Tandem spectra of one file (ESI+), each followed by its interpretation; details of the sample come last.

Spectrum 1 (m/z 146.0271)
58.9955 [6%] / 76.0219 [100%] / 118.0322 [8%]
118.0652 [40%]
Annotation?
Composition C5H8NO2S+; not identified further. Confidence 0.99. RT = 6.1 min.
Peak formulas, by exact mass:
- 58.9955 = C2H3S+ (C3H5NO2 lost)
- 76.0219 = C2H6NS+ (C3H2O2 lost)
- 118.0322 = C4H8NOS+ (CO lost)
Possible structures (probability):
- N-acetyl-l-cysteine, CC(=O)NC(CS)C(=O)O as [M+H-H2O]+: 17%
- 2-methyl-4-(sulfanylmethyl)-4H-1,3-oxazol-5-one, CC1=NC(CS)C(=O)O1 as [M+H]+: 5%
- none of these: 78%

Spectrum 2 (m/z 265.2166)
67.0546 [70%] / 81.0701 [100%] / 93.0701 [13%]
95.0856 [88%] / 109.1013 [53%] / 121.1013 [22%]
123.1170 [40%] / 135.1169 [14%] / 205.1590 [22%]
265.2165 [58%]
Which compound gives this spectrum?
Composition C17H29O2+; not identified further. Confidence 1.00. RT = 6.2 min.
Peak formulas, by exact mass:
- 67.0546 = C5H7+
- 81.0701 = C6H9+
- 93.0701 = C7H9+
- 95.0856 = C7H11+
- 109.1013 = C8H13+
- 121.1013 = C9H13+
- 123.1170 = C9H15+
- 135.1169 = C10H15+
- 205.1590 = C14H21O+ (C3H8O lost)
- 265.2165 = precursor

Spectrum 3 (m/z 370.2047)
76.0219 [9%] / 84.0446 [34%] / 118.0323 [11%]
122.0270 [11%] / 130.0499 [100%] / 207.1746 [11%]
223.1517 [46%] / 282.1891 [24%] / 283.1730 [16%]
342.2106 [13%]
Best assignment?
Ion formula probably C19H32NO4S+. Likely class: Carboxylic acids and derivatives. Confidence 0.81. RT = 5.8 min.
Peak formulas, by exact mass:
- 76.0219 = C2H6NS+
- 84.0446 = C4H6NO+
- 118.0323 = C4H8NOS+
- 122.0270 = C3H8NO2S+
- 130.0499 = C5H8NO3+
- 207.1746 = C14H23O+
- 223.1517 = C14H23S+
- 282.1891 = C16H28NOS+ (C3H4O3 lost)
- 283.1730 = C16H27O2S+ (C3H5NO2 lost)
- 342.2106 = C18H32NO3S+ (CO lost)

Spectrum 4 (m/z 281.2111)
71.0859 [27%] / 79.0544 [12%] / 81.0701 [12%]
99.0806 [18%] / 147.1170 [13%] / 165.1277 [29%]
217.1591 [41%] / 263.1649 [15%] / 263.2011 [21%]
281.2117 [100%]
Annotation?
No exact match. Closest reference: FA 18:3;O ([M+H]+ 295.2268), shifted by -14.0157 (-CH2). That gives C17H28O3 ([M+H]+). The scaffold is a hypothesis. RT = 5.6 min.
Peak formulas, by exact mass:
- 71.0859 = C5H11+
- 79.0544 = C6H7+
- 81.0701 = C6H9+
- 99.0806 = C6H11O+
- 147.1170 = C11H15+
- 165.1277 = C11H17O+
- 263.2011 = C17H27O2+ (H2O lost)
- 281.2117 = precursor

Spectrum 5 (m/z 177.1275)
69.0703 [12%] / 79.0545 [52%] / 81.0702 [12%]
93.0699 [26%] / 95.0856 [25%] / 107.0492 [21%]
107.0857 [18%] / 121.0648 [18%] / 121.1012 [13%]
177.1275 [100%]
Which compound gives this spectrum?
Composition C12H17O+; not identified further. Confidence 1.00. RT = 6.2 min.
Peak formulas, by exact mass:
- 69.0703 = C5H9+
- 79.0545 = C6H7+ (C6H10O lost)
- 81.0702 = C6H9+ (C6H8O lost)
- 93.0699 = C7H9+ (C5H8O lost)
- 95.0856 = C7H11+ (C5H6O lost)
- 107.0492 = C7H7O+ (C5H10 lost)
- 107.0857 = C8H11+ (C4H6O lost)
- 121.0648 = C8H9O+ (C4H8 lost)
- 121.1012 = C9H13+ (C3H4O lost)
- 177.1275 = precursor

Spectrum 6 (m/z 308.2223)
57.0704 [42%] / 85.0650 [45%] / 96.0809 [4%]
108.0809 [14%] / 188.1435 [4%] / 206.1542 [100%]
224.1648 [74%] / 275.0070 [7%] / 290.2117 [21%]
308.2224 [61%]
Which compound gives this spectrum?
C18H30NO3+; most likely C18H29NO3 as [M+H]+. No structure assigned. Confidence 0.99. RT = 5.8 min.
Peak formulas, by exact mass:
- 57.0704 = C4H9+
- 85.0650 = C5H9O+
- 96.0809 = C6H10N+
- 108.0809 = C7H10N+
- 188.1435 = C13H18N+
- 206.1542 = C13H20NO+
- 224.1648 = C13H22NO2+ (C5H8O lost)
- 290.2117 = C18H28NO2+ (H2O lost)
- 308.2224 = precursor

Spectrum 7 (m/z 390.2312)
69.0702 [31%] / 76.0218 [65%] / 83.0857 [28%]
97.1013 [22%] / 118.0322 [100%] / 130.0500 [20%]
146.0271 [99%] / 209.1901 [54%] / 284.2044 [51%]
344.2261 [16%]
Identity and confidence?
C19H36NO5S+; most likely C19H35NO5S as [M+H]+. No structure assigned. Confidence 0.99. RT = 6.0 min.
Peak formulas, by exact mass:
- 69.0702 = C5H9+
- 76.0218 = C2H6NS+
- 83.0857 = C6H11+
- 97.1013 = C7H13+
- 118.0322 = C4H8NOS+
- 130.0500 = C5H8NO3+
- 146.0271 = C5H8NO2S+
- 209.1901 = C14H25O+
- 284.2044 = C16H30NOS+
- 344.2261 = C18H34NO3S+ (CH2O2 lost)
Possible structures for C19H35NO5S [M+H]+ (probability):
- CCCCCCCCCCCC(CC(=O)O)SCC(NC(C)=O)C(=O)O (in silico): 11%
- CCCCCCCCC(C)C(SCC(NC(C)=O)C(=O)O)C(C)C(=O)O (in silico): 3%
- CCCCCCCCCCCC(O)CC(=O)SCC(NC(C)=O)C(=O)O (in silico): 3%
- none of these: 83%

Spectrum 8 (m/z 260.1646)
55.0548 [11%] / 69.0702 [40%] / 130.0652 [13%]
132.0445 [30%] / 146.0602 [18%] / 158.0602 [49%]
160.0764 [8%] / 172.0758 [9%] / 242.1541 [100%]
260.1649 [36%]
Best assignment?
C16H22NO2+; most likely C16H21NO2 as [M+H]+. No structure assigned. Confidence 0.73. RT = 5.7 min.
Peak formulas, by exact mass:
- 55.0548 = C4H7+
- 69.0702 = C5H9+
- 130.0652 = C9H8N+
- 132.0445 = C8H6NO+
- 146.0602 = C9H8NO+
- 158.0602 = C10H8NO+
- 160.0764 = C10H10NO+
- 172.0758 = C11H10NO+ (C5H12O lost)
- 242.1541 = C16H20NO+ (H2O lost)
- 260.1649 = precursor
Possible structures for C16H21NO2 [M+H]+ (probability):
- 3-(3,5-dimethylcyclohexyl)-3-hydroxy-1H-indol-2-one, CC1CC(C)CC(C2(O)C(=O)Nc3ccccc32)C1: 8%
- 3-(3-ethylcyclohexyl)-3-hydroxy-1H-indol-2-one, CCC1CCCC(C2(O)C(=O)Nc3ccccc32)C1: 5%
- 3-(2-ethylcyclohexyl)-3-hydroxy-1H-indol-2-one, CCC1CCCCC1C1(O)C(=O)Nc2ccccc21: 3%
- none of these: 84%

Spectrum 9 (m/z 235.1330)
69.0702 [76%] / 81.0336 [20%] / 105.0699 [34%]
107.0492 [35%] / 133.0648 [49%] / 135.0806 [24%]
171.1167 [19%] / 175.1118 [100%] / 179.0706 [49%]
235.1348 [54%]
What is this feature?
No annotation. RT = 5.9 min

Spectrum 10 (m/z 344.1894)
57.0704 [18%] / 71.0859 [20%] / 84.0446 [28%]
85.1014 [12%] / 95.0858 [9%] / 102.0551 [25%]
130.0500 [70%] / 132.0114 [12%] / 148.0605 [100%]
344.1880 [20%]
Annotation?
Level 3: related to the [M+H-H2O]+ ion of 3-hydroxylauroyl glutamic acid, CCCCCCCCCC(O)CC(=O)NC(CCC(=O)O)C(=O)O, with +S -O (+15.9772 Da). Ion formula C17H30NO4S+. The formula is firmer than the structure. RT = 5.8 min.
Peak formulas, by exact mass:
- 57.0704 = C4H9+
- 71.0859 = C5H11+
- 84.0446 = C4H6NO+
- 95.0858 = C7H11+
- 102.0551 = C4H8NO2+
- 130.0500 = C5H8NO3+
- 148.0605 = C5H10NO4+
- 344.1880 = precursor

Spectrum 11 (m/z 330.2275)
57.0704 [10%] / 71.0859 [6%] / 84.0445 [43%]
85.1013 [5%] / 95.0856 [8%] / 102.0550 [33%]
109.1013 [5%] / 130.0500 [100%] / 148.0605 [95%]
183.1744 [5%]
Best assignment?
Neutral formula C17H31NO5 ([M+H]+); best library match glutamate dodecanoic acid, SMILES CCCCCCCCCCCC(=O)NC(CCC(=O)O)C(=O)O. Chain, branch and double-bond positions are not determined. RT = 5.6 min.
Peak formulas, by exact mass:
- 57.0704 = C4H9+
- 71.0859 = C5H11+
- 84.0445 = C4H6NO+
- 85.1013 = C6H13+
- 95.0856 = C7H11+
- 102.0550 = C4H8NO2+
- 109.1013 = C8H13+
- 130.0500 = C5H8NO3+
- 148.0605 = C5H10NO4+
- 183.1744 = C12H23O+

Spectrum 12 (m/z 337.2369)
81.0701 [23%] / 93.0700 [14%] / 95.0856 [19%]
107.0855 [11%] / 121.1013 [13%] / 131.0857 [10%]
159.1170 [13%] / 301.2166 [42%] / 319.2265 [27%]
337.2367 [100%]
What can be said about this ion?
Composition C20H33O4+; not identified further. Confidence 1.00. RT = 5.7 min.
Peak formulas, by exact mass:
- 81.0701 = C6H9+
- 93.0700 = C7H9+
- 95.0856 = C7H11+
- 107.0855 = C8H11+
- 121.1013 = C9H13+
- 131.0857 = C10H11+
- 159.1170 = C12H15+
- 301.2166 = C20H29O2+ (2 H2O lost)
- 319.2265 = C20H31O3+ (H2O lost)
- 337.2367 = precursor

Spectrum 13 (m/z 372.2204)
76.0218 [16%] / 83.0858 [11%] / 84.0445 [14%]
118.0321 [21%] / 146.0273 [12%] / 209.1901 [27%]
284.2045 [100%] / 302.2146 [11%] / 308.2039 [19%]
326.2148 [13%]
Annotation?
Ion formula probably C19H34NO4S+. Likely class: Carboxylic acids and derivatives. Confidence 0.83. RT = 6.1 min.
Peak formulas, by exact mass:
- 76.0218 = C2H6NS+
- 83.0858 = C6H11+
- 84.0445 = C4H6NO+
- 118.0321 = C4H8NOS+
- 146.0273 = C5H8NO2S+
- 209.1901 = C14H25O+
- 284.2045 = C16H30NOS+ (C3H4O3 lost)
- 302.2146 = C16H32NO2S+ (C3H2O2 lost)
- 308.2039 = C18H30NOS+ (CH2O2 + H2O lost)
- 326.2148 = C18H32NO2S+ (CH2O2 lost)

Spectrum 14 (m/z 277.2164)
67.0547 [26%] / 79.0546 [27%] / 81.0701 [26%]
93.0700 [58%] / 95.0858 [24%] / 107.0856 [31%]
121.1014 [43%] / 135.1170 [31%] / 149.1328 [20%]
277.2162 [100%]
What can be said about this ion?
Composition C18H29O2+; not identified further. Confidence 1.00. RT = 5.6 min.
Peak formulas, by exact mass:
- 67.0547 = C5H7+
- 79.0546 = C6H7+
- 81.0701 = C6H9+
- 93.0700 = C7H9+
- 95.0858 = C7H11+
- 107.0856 = C8H11+
- 121.1014 = C9H13+
- 135.1170 = C10H15+
- 149.1328 = C11H17+
- 277.2162 = precursor

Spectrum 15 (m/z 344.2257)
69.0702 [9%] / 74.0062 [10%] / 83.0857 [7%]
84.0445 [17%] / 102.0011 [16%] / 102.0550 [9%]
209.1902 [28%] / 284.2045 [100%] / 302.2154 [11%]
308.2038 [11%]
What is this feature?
C18H34NO3S+; most likely C18H33NO3S as [M+H]+. No structure assigned. Confidence 0.70. RT = 6.1 min.
Peak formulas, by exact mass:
- 69.0702 = C5H9+
- 74.0062 = C2H4NS+
- 83.0857 = C6H11+
- 84.0445 = C4H6NO+
- 102.0011 = C3H4NOS+
- 102.0550 = C4H8NO2+
- 209.1902 = C14H25O+
- 284.2045 = C16H30NOS+ (C2H4O2 lost)
- 302.2154 = C16H32NO2S+ (C2H2O lost)
- 308.2038 = C18H30NOS+ (2 H2O lost)

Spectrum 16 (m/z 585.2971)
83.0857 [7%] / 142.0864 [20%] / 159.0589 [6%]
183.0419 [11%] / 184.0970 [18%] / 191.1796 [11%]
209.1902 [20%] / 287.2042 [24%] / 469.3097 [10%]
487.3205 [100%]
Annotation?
C25H50N2O9PS+; most likely C25H49N2O9PS as [M+H]+. No structure assigned. Confidence 0.91. RT = 5.6 min.
Peak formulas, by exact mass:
- 83.0857 = C6H11+
- 142.0864 = C7H12NO2+
- 159.0589 = C6H11N2OS+
- 183.0419 = C5H12O5P+
- 184.0970 = C9H14NO3+
- 191.1796 = C14H23+
- 209.1902 = C14H25O+
- 287.2042 = C16H31O2S+
- 487.3205 = C25H47N2O5S+ (H3PO4 lost)
Possible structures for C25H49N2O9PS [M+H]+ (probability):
- CCCCCCCCCCCC(O)CC(=O)SCCNC(=O)CCNC(=O)C(O)C(C)(C)COP(=O)(O)O: 15%
- CC(C)(COP(=O)(O)O)C(O)C(=O)NCCC(=O)NCCSC(=O)CCCCCCCCCCCCCO (in silico): 11%
- none of these: 74%

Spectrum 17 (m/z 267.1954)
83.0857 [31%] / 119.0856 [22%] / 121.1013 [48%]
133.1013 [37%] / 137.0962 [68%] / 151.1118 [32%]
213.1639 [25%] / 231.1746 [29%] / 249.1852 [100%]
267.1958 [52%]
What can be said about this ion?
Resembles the [M+H-2H2O]+ spectrum of FA 18:2;O3 (m/z 293.2111); the precursor differs by -C2H2. That gives C16H27O3+. The scaffold is a hypothesis. RT = 5.6 min.
Peak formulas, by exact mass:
- 83.0857 = C6H11+
- 119.0856 = C9H11+
- 121.1013 = C9H13+
- 133.1013 = C10H13+
- 137.0962 = C9H13O+
- 151.1118 = C10H15O+
- 213.1639 = C16H21+ (3 H2O lost)
- 231.1746 = C16H23O+ (2 H2O lost)
- 249.1852 = C16H25O2+ (H2O lost)
- 267.1958 = precursor

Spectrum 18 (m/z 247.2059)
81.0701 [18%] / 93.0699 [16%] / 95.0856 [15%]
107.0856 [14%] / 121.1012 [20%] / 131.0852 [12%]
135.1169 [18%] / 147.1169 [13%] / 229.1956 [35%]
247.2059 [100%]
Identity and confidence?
Level 4: C17H27O+. RT = 6.1 min.
Peak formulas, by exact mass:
- 81.0701 = C6H9+
- 93.0699 = C7H9+
- 95.0856 = C7H11+
- 107.0856 = C8H11+
- 121.1012 = C9H13+
- 131.0852 = C10H11+
- 135.1169 = C10H15+
- 147.1169 = C11H15+
- 229.1956 = C17H25+ (H2O lost)
- 247.2059 = precursor

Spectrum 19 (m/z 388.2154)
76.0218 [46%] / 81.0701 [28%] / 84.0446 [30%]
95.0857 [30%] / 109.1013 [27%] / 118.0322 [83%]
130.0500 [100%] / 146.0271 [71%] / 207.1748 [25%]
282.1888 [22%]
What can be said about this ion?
C19H34NO5S+; most likely C19H33NO5S as [M+H]+. No structure assigned. Confidence 0.87. RT = 5.7 min.
Peak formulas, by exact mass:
- 76.0218 = C2H6NS+
- 81.0701 = C6H9+
- 84.0446 = C4H6NO+
- 95.0857 = C7H11+
- 109.1013 = C8H13+
- 118.0322 = C4H8NOS+
- 130.0500 = C5H8NO3+
- 146.0271 = C5H8NO2S+
- 207.1748 = C14H23O+
- 282.1888 = C16H28NOS+
Possible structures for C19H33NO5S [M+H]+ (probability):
- CCCCCCCCCC=CC(CC(=O)O)SCC(NC(C)=O)C(=O)O (in silico): 9%
- CCCCCCCCCC1CC(SCC(NC(C)=O)C(=O)O)CC(=O)O1 (in silico): 3%
- none of these: 88%

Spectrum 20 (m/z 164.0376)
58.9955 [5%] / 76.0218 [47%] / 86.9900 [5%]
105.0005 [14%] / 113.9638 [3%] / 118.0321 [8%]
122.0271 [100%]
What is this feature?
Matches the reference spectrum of N-acetyl-l-cysteine. Formula C5H9NO3S, ion [M+H]+, structure CC(O)=NC(CS)C(=O)O. Regioisomers cannot be ruled out by MS2. RT = 5.7 min.
Peak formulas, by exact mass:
- 58.9955 = C2H3S+
- 76.0218 = C2H6NS+ (C3H4O3 lost)
- 86.9900 = C3H3OS+ (C2H7NO2 lost)
- 105.0005 = C3H5O2S+ (C2H5NO lost)
- 118.0321 = C4H8NOS+ (CH2O2 lost)
- 122.0271 = C3H8NO2S+ (C2H2O lost)

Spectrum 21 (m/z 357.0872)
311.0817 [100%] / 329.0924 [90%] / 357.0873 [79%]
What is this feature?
Composition C21H13N2O4+; not identified further. Confidence 0.96. RT = 5.6 min.
Peak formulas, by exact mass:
- 311.0817 = C20H11N2O2+ (CH2O2 lost)
- 329.0924 = C20H13N2O3+ (CO lost)
- 357.0873 = precursor

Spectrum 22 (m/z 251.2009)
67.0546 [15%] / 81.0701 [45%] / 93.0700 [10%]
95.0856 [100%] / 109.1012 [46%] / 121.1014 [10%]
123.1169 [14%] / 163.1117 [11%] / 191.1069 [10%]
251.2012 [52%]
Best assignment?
Composition C16H27O2+; not identified further. Confidence 1.00. RT = 5.8 min.
Peak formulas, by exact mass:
- 67.0546 = C5H7+
- 81.0701 = C6H9+
- 93.0700 = C7H9+
- 95.0856 = C7H11+
- 109.1012 = C8H13+
- 121.1014 = C9H13+
- 123.1169 = C9H15+
- 163.1117 = C11H15O+ (C5H12O lost)
- 251.2012 = precursor

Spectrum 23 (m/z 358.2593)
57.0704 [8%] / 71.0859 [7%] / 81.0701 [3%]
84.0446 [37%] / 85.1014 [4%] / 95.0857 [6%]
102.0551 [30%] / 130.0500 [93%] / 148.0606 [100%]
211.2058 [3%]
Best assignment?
[M+H]+ of C19H35NO5; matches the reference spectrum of C(CC(=O)O)C(NC(=O)CCCCCCCCCCCCC)C(=O)O. Branching and double-bond position are not determined by this spectrum. RT = 6.2 min.
Peak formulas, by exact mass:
- 81.0701 = C6H9+
- 84.0446 = C4H6NO+
- 85.1014 = C6H13+
- 95.0857 = C7H11+
- 102.0551 = C4H8NO2+
- 130.0500 = C5H8NO3+
- 148.0606 = C5H10NO4+
- 211.2058 = C14H27O+

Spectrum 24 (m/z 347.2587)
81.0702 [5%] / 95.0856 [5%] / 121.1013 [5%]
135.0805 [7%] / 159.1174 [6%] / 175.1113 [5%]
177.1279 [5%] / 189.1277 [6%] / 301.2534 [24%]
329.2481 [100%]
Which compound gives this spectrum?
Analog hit: Prostaglandin A1 | CCCCCC(O)C=CC1C=CC(=O)C1CCCCCCC(=O)O | [M+H-H2O]+ | delta +28.0313 | +C2H4. Ion formula C22H35O3+. The link is tentative. RT = 5.9 min.
Peak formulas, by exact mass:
- 81.0702 = C6H9+
- 95.0856 = C7H11+
- 121.1013 = C9H13+
- 135.0805 = C9H11O+
- 159.1174 = C12H15+
- 175.1113 = C12H15O+
- 189.1277 = C13H17O+
- 301.2534 = C21H33O+ (CH2O2 lost)
- 329.2481 = C22H33O2+ (H2O lost)

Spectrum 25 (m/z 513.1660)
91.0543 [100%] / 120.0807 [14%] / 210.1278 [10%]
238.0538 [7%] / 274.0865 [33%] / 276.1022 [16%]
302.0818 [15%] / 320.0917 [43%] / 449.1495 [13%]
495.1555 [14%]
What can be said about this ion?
C29H25N2O7+; most likely C29H24N2O7 as [M+H]+. No structure assigned. Confidence 0.93. RT = 5.7 min.
Peak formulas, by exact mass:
- 91.0543 = C7H7+
- 120.0807 = C8H10N+
- 210.1278 = C15H16N+
- 274.0865 = C18H12NO2+
- 276.1022 = C18H14NO2+
- 302.0818 = C19H12NO3+
- 320.0917 = C19H14NO4+
- 449.1495 = C28H21N2O4+ (CH2O2 + H2O lost)
- 495.1555 = C29H23N2O6+ (H2O lost)

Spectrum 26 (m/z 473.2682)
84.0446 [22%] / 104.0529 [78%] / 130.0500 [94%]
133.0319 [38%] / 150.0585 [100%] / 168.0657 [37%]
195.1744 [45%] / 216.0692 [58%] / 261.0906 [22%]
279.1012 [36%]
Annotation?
Composition C23H41N2O6S+; not identified further. Likely class: Carboxylic acids and derivatives. Confidence 0.92. RT = 5.7 min.
Peak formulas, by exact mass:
- 84.0446 = C4H6NO+
- 104.0529 = C4H10NS+
- 130.0500 = C5H8NO3+
- 133.0319 = C5H9O2S+
- 150.0585 = C5H12NO2S+
- 168.0657 = C8H10NO3+
- 195.1744 = C13H23O+
- 216.0692 = C9H14NO3S+
- 261.0906 = C10H17N2O4S+
- 279.1012 = C10H19N2O5S+

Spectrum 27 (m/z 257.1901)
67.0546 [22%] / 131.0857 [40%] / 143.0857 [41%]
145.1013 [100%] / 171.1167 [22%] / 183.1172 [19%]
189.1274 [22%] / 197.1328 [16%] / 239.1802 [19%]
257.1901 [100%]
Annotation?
Composition C18H25O+; not identified further. Confidence 1.00. RT = 6.1 min.
Peak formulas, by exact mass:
- 67.0546 = C5H7+
- 131.0857 = C10H11+
- 143.0857 = C11H11+
- 145.1013 = C11H13+
- 171.1167 = C13H15+ (C5H10O lost)
- 183.1172 = C14H15+ (C4H10O lost)
- 189.1274 = C13H17O+ (C5H8 lost)
- 197.1328 = C15H17+ (C3H8O lost)
- 239.1802 = C18H23+ (H2O lost)
- 257.1901 = precursor

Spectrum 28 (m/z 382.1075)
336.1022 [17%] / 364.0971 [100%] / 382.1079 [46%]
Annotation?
Ion formula probably C24H16NO4+. Confidence 0.83. RT = 5.7 min.
Peak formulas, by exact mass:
- 336.1022 = C23H14NO2+ (CH2O2 lost)
- 364.0971 = C24H14NO3+ (H2O lost)
- 382.1079 = precursor

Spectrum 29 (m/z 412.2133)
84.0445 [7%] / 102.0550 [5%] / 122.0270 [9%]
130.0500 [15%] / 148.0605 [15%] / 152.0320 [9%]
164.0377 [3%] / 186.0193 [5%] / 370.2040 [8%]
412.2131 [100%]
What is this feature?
Composition C19H35NNaO5S+; not identified further. This ion alone may not settle the call. Confidence 0.92. RT = 6.1 min.
Peak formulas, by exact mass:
- 84.0445 = C4H6NO+
- 102.0550 = C4H8NO2+
- 122.0270 = C3H8NO2S+
- 130.0500 = C5H8NO3+
- 148.0605 = C5H10NO4+
- 152.0320 = C5H7NNaO3+
- 164.0377 = C5H10NO3S+
- 370.2040 = C19H32NO4S+ (H3NaO lost)
- 412.2131 = precursor

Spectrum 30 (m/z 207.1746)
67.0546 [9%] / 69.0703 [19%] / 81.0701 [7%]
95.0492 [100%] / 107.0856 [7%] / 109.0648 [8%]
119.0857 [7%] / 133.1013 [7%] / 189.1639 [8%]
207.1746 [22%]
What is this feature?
Composition C14H23O+; not identified further. Confidence 1.00. RT = 5.8 min.
Peak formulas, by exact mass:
- 67.0546 = C5H7+
- 69.0703 = C5H9+
- 81.0701 = C6H9+
- 95.0492 = C6H7O+
- 107.0856 = C8H11+
- 109.0648 = C7H9O+ (C7H14 lost)
- 119.0857 = C9H11+ (C5H12O lost)
- 133.1013 = C10H13+ (C4H10O lost)
- 189.1639 = C14H21+ (H2O lost)
- 207.1746 = precursor

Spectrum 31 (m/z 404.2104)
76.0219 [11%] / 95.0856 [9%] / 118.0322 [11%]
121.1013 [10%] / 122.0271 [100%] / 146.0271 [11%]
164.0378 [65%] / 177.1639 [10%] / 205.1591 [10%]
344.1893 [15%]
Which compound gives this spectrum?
C19H34NO6S+; most likely C19H33NO6S as [M+H]+. No structure assigned. Likely class: Carboxylic acids and derivatives. Confidence 0.95. RT = 5.7 min.
Peak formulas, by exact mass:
- 76.0219 = C2H6NS+
- 95.0856 = C7H11+
- 118.0322 = C4H8NOS+
- 121.1013 = C9H13+
- 122.0271 = C3H8NO2S+
- 146.0271 = C5H8NO2S+
- 164.0378 = C5H10NO3S+
- 177.1639 = C13H21+
- 205.1591 = C14H21O+
- 344.1893 = C17H30NO4S+ (C2H4O2 lost)

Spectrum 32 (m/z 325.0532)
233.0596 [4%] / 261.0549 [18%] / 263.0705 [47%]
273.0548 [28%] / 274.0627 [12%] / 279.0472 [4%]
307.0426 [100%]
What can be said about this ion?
Ion formula probably C18H13O4S+. Confidence 0.70. RT = 6.1 min.
Peak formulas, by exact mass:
- 261.0549 = C17H9O3+ (CH4OS lost)
- 263.0705 = C17H11O3+ (CH2OS lost)
- 274.0627 = C18H10O3+•
- 307.0426 = C18H11O3S+ (H2O lost)

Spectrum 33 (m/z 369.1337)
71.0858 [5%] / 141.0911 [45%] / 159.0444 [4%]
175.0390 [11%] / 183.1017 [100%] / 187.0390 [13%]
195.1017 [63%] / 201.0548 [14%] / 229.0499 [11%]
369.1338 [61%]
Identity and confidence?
C21H21O6+; most likely C21H20O6 as [M+H]+. No structure assigned. Confidence 0.86. RT = 6.0 min.
Peak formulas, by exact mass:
- 71.0858 = C5H11+
- 141.0911 = C8H13O2+
- 159.0444 = C10H7O2+
- 175.0390 = C10H7O3+
- 183.1017 = C10H15O3+
- 187.0390 = C11H7O3+
- 195.1017 = C11H15O3+
- 201.0548 = C12H9O3+
- 229.0499 = C13H9O4+
- 369.1338 = precursor

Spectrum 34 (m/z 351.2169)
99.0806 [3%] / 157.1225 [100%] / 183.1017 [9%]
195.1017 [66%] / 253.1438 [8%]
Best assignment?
Composition C20H31O5+; not identified further. Confidence 0.98. RT = 6.0 min.
Peak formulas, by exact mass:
- 157.1225 = C9H17O2+
- 183.1017 = C10H15O3+
- 195.1017 = C11H15O3+
- 253.1438 = C14H21O4+ (C6H10O lost)

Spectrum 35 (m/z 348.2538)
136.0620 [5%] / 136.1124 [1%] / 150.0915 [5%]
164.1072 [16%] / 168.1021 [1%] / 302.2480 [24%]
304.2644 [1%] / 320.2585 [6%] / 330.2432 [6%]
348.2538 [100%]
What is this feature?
Composition C21H34NO3+; not identified further. Confidence 1.00. RT = 6.3 min.
Peak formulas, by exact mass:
- 136.1124 = C9H14N+
- 150.0915 = C9H12NO+
- 164.1072 = C10H14NO+
- 168.1021 = C9H14NO2+
- 302.2480 = C20H32NO+ (CH2O2 lost)
- 304.2644 = C20H34NO+ (CO2 lost)
- 320.2585 = C20H34NO2+ (CO lost)
- 330.2432 = C21H32NO2+ (H2O lost)
- 348.2538 = precursor

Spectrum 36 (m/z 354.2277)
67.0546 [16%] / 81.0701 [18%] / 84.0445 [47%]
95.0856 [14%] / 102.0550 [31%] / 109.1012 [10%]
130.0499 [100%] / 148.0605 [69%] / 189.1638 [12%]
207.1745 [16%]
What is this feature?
Level 3: related to the [M+H-H2O]+ ion of 3-hydroxylauroyl glutamic acid, CCCCCCCCCC(O)CC(=O)NC(CCC(=O)O)C(=O)O, with +C2H2 (+26.0157 Da). That gives C19H32NO5+. Most simply C2H2 more (two carbons and a double bond), position undetermined. RT = 5.9 min.
Peak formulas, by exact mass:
- 67.0546 = C5H7+
- 81.0701 = C6H9+
- 84.0445 = C4H6NO+
- 95.0856 = C7H11+
- 102.0550 = C4H8NO2+
- 109.1012 = C8H13+
- 130.0499 = C5H8NO3+
- 148.0605 = C5H10NO4+
- 189.1638 = C14H21+
- 207.1745 = C14H23O+

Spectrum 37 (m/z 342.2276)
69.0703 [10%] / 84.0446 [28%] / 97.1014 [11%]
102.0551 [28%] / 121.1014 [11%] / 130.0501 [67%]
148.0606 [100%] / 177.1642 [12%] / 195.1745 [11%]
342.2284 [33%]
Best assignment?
Composition C18H32NO5+; not identified further. Confidence 1.00. RT = 5.6 min.
Peak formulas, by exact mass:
- 69.0703 = C5H9+
- 84.0446 = C4H6NO+
- 97.1014 = C7H13+
- 102.0551 = C4H8NO2+
- 121.1014 = C9H13+
- 130.0501 = C5H8NO3+
- 148.0606 = C5H10NO4+
- 177.1642 = C13H21+
- 195.1745 = C13H23O+
- 342.2284 = precursor

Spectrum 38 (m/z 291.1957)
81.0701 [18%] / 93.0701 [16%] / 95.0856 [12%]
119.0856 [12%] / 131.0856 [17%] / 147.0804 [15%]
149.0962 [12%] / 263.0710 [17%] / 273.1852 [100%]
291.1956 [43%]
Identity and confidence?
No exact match. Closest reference: Prostaglandin A1, CCCCCC(O)C=CC1C=CC(=O)C1CCCCCCC(=O)O ([M+H-H2O]+ 319.2268), shifted by -28.0313 (-C2H4). Ion formula C18H27O3+. The scaffold is a hypothesis. RT = 5.8 min.
Peak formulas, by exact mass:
- 81.0701 = C6H9+
- 93.0701 = C7H9+
- 95.0856 = C7H11+
- 119.0856 = C9H11+
- 131.0856 = C10H11+
- 147.0804 = C10H11O+
- 273.1852 = C18H25O2+ (H2O lost)
- 291.1956 = precursor

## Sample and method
Study organism: Bacteria
MS platform: Q Exactive
Strain: JB182
Treatment: iron added
Project: Cheese culture extracts 20190516
MassIVE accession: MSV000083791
